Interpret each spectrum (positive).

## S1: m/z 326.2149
strong (>30%): 81.070 [C6H9+] 95.086 [C7H11+] 109.101 [C8H13+] 121.101 122.027 [C3H8NO2S+] 149.133 [C11H17+]
medium (5-30%): 55.055 [C4H7+] 67.055 [C5H7+] 69.070 [C5H9+] 79.055 [C6H7+] 83.086 [C6H11+] 93.070 [C7H9+] 97.101 [C7H13+] 105.070 [C8H9+] 107.086 [C8H11+] 119.086 [C9H11+] 123.117 [C9H15+] 133.101 [C10H13+] 135.117 [C10H15+] 137.133 [C10H17+] 251.183 [C16H27S+ (loss of C2H5NO2)] 311.204
Result: Ion C18H32NO2S+, likely [M+H]+ of C18H31NO2S; structure open. Elutes at 262 s.
Ranked candidates for C18H31NO2S [M+H]+: S-farnesylcysteine, CC(C)=CCCC(C)=CCCC(C)=CCSCC(N)C(=O)O: 21% | CC(C)=CCCC(C)=CCCC(C)=CCNC(CS)C(=O)O: 5% | none of these: 74%

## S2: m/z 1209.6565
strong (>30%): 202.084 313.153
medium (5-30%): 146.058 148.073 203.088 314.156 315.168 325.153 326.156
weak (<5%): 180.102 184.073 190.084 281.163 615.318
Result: Not annotated. Elutes at 262 s.

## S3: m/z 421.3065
strong (>30%): 114.092 [C6H12NO+] 131.118 [C6H15N2O+] 403.296 [C24H39N2O3+ (loss of H2O)]
medium (5-30%): 67.055 [C5H7+] 69.070 [C5H9+] 72.081 [C4H10N+] 81.070 [C6H9+] 95.086 [C7H11+] 123.117 [C9H15+] 147.081 [C10H11O+] 149.096 [C10H13O+] 151.076 [C9H11O2+] 163.076 [C10H11O2+] 175.076 [C11H11O2+] 175.112 [C12H15O+] 189.128 [C13H17O+] 227.180 [C17H23+] 245.190 [C17H25O+] 255.175 273.185 [C18H25O2+] 344.259 [C22H34NO2+ (loss of C2H7NO2)] 404.299
Result: Ion C24H41N2O4+, likely [M+H]+ of C24H40N2O4; structure open. Elutes at 263 s.

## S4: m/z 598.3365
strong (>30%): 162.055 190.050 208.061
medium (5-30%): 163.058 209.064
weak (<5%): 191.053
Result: Not annotated. Elutes at 264 s.

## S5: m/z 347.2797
strong (>30%): 67.055 [C5H7+] 81.070 [C6H9+] 95.086 [C7H11+] 109.101 [C8H13+] 121.101 123.117 [C9H15+] 165.055 243.211 [C18H27+] 261.222 [C18H29O+ (loss of CH10O4)] 279.232 [C18H31O2+ (loss of CH8O3)] 293.248 [C19H33O2+ (loss of 3 H2O)]
medium (5-30%): 85.101 [C6H13+] 93.070 [C7H9+] 107.086 [C8H11+] 113.096 [C7H13O+] 133.101 [C10H13+] 135.117 [C10H15+] 137.133 [C10H17+] 147.117 [C11H15+] 149.133 [C11H17+] 280.235 311.258 [C19H35O3+ (loss of 2 H2O)]
Result: Ion C19H39O5+, likely [M+H]+ of C19H38O5; structure open. Class: Fatty Acyls. Elutes at 265 s.
Ranked candidates for C19H38O5 [M+H]+: methyl (9S,12S,13S)-9,12,13-trihydroxyoctadecanoate, CCCCCC(O)C(O)CCC(O)CCCCCCCC(=O)OC: 30% | methyl 9,10,13-trihydroxyoctadecanoate, CCCCCC(O)CCC(O)C(O)CCCCCCCC(=O)OC: 5% | methyl 9,10,12-trihydroxyoctadecanoate, CCCCCCC(O)CC(O)C(O)CCCCCCCC(=O)OC: 3% | CCCCCC(O)C(O)CC(O)CCCCCCCCC(=O)OC (in silico): 3% | none of these: 59%

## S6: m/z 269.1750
strong (>30%): 67.055 [C5H7+] 69.070 [C5H9+] 81.070 [C6H9+] 93.070 [C7H9+] 95.086 [C7H11+] 107.086 [C8H11+] 121.101 133.102 [C10H13+] 149.133 [C11H17+] 159.117 [C12H15+] 269.175 [precursor]
medium (5-30%): 57.070 [C4H9+] 79.054 [C6H7+] 83.086 [C6H11+] 91.054 [C7H7+] 109.101 [C8H13+] 131.086 [C10H11+] 135.117 [C10H15+] 149.096 [C10H13O+] 177.127 [C12H17O+ (loss of C3H8O3)] 189.128 [C13H17O+ (loss of C2H8O3)] 251.201
Result: The ion is C15H25O4+. Elutes at 266 s.

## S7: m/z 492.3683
strong (>30%): 121.101 125.096 [C8H13O+] 143.107 [C8H15O2+] 149.096 [C10H13O+] 189.128 [C13H17O+]
medium (5-30%): 81.070 [C6H9+] 93.070 [C7H9+] 95.086 [C7H11+] 107.086 [C8H11+] 109.101 [C8H13+] 123.117 [C9H15+] 135.117 [C10H15+] 139.112 [C9H15O+] 145.101 [C11H13+] 147.117 [C11H15+] 151.076 [C9H11O2+] 165.091 [C10H13O2+] 175.112 [C12H15O+] 184.073 [C9H12O4+•] 190.131 191.107 [C12H15O2+] 299.200
Result: Ion C29H50NO5+, likely [M+NH4]+ of C29H46O5; structure open. Elutes at 268 s.

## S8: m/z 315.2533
strong (>30%): 67.055 [C5H7+] 81.070 [C6H9+] 95.086 [C7H11+] 109.101 [C8H13+] 149.060 261.222 [C18H29O+ (loss of 3 H2O)] 279.232 [C18H31O2+ (loss of 2 H2O)]
medium (5-30%): 69.070 [C5H9+] 83.086 [C6H11+] 93.070 [C7H9+] 97.101 [C7H13+] 107.086 [C8H11+] 121.101 123.117 [C9H15+] 133.101 [C10H13+] 135.117 [C10H15+] 137.133 [C10H17+] 147.117 [C11H15+] 161.133 [C12H17+] 243.211 [C18H27+ (loss of H8O4)] 280.236 297.243 [C18H33O3+ (loss of H2O)]
Result: Ion C18H35O4+, likely [M+H]+ of C18H34O4; structure open. Elutes at 268 s.
Ranked candidates for C18H34O4 [M+H]+: 18-hydroxy-(9,10)-epoxy-octadecanoate, O=C(O)CCCCCCCC1OC1CCCCCCCCO: 10% | none of these: 90%

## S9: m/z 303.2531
strong (>30%): 55.055 [C4H7+] 67.055 [C5H7+] 69.070 [C5H9+] 81.070 [C6H9+] 83.086 [C6H11+] 93.070 [C7H9+] 95.086 [C7H11+] 97.101 [C7H13+] 107.086 [C8H11+] 109.101 [C8H13+] 111.117 [C8H15+] 121.101 123.117 [C9H15+] 133.101 [C10H13+] 135.117 [C10H15+] 139.112 [C9H15O+] 147.117 [C11H15+] 161.133 [C12H17+] 180.102 217.195 [C16H25+ (loss of CH10O4)] 235.206 [C16H27O+ (loss of CH8O3)]
medium (5-30%): 97.065 [C6H9O+]
Result: Ion C17H35O4+, likely [M+H]+ of C17H34O4; structure open. Class: Fatty Acyls. Elutes at 268 s.
Ranked candidates for C17H34O4 [M+H]+: methyl 10,16-dihydroxyhexadecanoate, COC(=O)CCCCCCCCC(O)CCCCCCO: 28% | methyl 9,16-dihydroxyhexadecanoate, COC(=O)CCCCCCCC(O)CCCCCCCO: 14% | methyl 7,16-dihydroxyhexadecanoate, COC(=O)CCCCCC(O)CCCCCCCCCO: 4% | methyl 8,16-dihydroxyhexadecanoate, COC(=O)CCCCCCC(O)CCCCCCCCO: 3% | none of these: 51%

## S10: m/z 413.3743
strong (>30%): 72.081 [C4H10N+] 378.337 [C24H44NO2+ (loss of H2O + NH3)] 395.364 [C24H47N2O2+ (loss of H2O)] 413.374 [precursor]
medium (5-30%): 67.055 [C5H7+] 69.070 [C5H9+] 81.070 [C6H9+] 83.086 [C6H11+] 95.086 [C7H11+] 97.101 [C7H13+] 107.086 [C8H11+] 109.101 [C8H13+] 119.086 [C9H11+] 121.101 135.081 [C9H11O+] 135.117 [C10H15+] 149.096 [C10H13O+] 149.133 [C11H17+] 175.112 [C12H15O+] 189.128 [C13H17O+] 379.341 396.368
Result: Ion C24H49N2O3+, likely [M+H]+ of C24H48N2O3; structure open. Elutes at 269 s.

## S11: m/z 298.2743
strong (>30%): 81.070 [C6H9+] 95.086 [C7H11+] 280.264 [C18H34NO+ (loss of H2O)]
medium (5-30%): 55.055 [C4H7+] 56.050 [C3H6N+] 67.055 [C5H7+] 69.070 [C5H9+] 83.086 [C6H11+] 93.070 [C7H9+] 97.101 [C7H13+] 107.086 [C8H11+] 109.101 [C8H13+] 111.117 [C8H15+] 119.086 [C9H11+] 121.101 123.117 [C9H15+] 133.101 [C10H13+] 135.117 [C10H15+] 250.253 [C17H32N+ (loss of CH4O2)] 262.253 [C18H32N+ (loss of 2 H2O)] 279.232 281.267
Result: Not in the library, but it fragments like SPB 17:1;O2 offset by +12.0000 = +C. That gives C18H35NO2 ([M+H]+). Treat the relationship as a lead only. Elutes at 269 s.

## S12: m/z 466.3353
strong (>30%): 75.027 [C3H7S+]
medium (5-30%): 81.070 [C6H9+] 92.053 [C3H10NS+] 95.086 [C7H11+] 107.086 [C8H11+] 109.101 [C8H13+] 121.101 135.117 [C10H15+] 147.117 [C11H15+] 159.117 [C12H15+] 321.258 [C24H33+] 339.269 [C24H35O+] 355.264 [C24H35O2+] 430.314 [C27H44NOS+ (loss of 2 H2O)] 431.318 448.325 [C27H46NO2S+ (loss of H2O)] 449.328
weak (<5%): 133.101 [C10H13+] 161.133 [C12H17+] 174.095 [C8H16NOS+] 175.112 [C12H15O+] 213.164
Result: Ion C27H48NO3S+, likely [M+H]+ of C27H47NO3S; structure open. Class: Steroids and steroid derivatives. Elutes at 270 s.
Ranked candidates for C27H47NO3S [M+H]+: CSCCNC(=O)CCC(C)C1CCC2C3CCC4CC(O)CCC4(C)C3CC(O)C12C: 16% | CSCCNC(=O)CCC(C)C1CCC2C3C(O)CC4CC(O)CCC4(C)C3CCC12C: 11% | CSCCNC(=O)CCC(C)C1CCC2C3CC(O)C4CC(O)CCC4(C)C3CCC12C (in silico): 3% | none of these: 70%

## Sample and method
Species: Mus musculus
MS platform: Q Exactive
Sample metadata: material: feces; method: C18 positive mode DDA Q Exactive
Project: Maternal Infant Mouse Antibiotics
Repository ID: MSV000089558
